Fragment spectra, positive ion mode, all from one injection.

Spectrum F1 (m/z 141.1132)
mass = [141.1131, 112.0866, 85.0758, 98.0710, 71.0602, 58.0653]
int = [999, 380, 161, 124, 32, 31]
ann = ["precursor", "C5H10N3+", "C4H9N2+", "C4H8N3+", "C3H7N2+", "C3H8N+"]
Result: Putatively Methenamine (C6H12N4, [M+H]+): C1N2CN3CN1CN(C2)C3 No standard was run, so an isomer is possible. Compound class: Organoheterocyclic compounds / Triazinanes. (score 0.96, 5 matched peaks). Eluted at 12.1 min.

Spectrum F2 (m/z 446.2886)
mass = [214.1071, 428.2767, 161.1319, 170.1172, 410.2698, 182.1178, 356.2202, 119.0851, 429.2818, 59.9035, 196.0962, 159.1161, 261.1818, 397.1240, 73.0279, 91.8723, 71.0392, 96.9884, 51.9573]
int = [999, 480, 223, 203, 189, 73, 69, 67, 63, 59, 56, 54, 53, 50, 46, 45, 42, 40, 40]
ann = ["C10H16NO4+", "", "C12H17+", "C9H16NO2+", "", "C10H16NO2+", "C22H30NO3+", "C9H11+", "", "", "C10H14NO3+", "C12H15+", "", "", "C3H5O2+", "", "", "", ""]
Result: Likely formula C26H39NO5 ([M+H]+, ion C26H40NO5+). (p = 0.92). Eluted at 11.7 min.

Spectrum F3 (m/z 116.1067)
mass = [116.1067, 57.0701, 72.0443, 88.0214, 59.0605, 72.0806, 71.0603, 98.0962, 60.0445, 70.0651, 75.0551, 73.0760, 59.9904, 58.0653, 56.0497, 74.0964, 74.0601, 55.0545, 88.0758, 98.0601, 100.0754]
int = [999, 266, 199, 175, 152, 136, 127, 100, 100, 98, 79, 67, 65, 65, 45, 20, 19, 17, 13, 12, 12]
ann = ["precursor", "C4H9+", "C3H6NO+", "", "", "C4H10N+", "", "C6H12N+", "C2H6NO+", "C4H8N+", "", "", "", "C3H8N+", "C3H6N+", "C4H12N+", "C3H8NO+", "C4H7+", "C4H10NO+", "", "C5H10NO+"]
Result: Ion formula C6H14NO+; adduct and structure open. (p = 1.00). Eluted at 11.6 min.

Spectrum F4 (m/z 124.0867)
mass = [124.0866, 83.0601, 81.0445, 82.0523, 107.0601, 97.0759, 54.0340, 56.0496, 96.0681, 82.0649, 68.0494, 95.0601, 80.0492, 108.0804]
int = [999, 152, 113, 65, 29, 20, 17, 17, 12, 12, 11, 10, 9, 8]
ann = ["precursor", "C4H7N2+", "C4H5N2+", "", "C6H7N2+", "C5H9N2+", "C3H4N+", "C3H6N+", "", "C5H8N+", "C4H6N+", "C5H7N2+", "C5H6N+", ""]
Result: Ion formula C6H10N3+; adduct and structure open. (p = 1.00). Eluted at 11.5 min.

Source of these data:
Mass spectrometer: Q Exactive
Run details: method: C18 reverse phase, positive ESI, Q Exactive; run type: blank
Dataset: Chemical and Genetic Fungal Diversity
MassIVE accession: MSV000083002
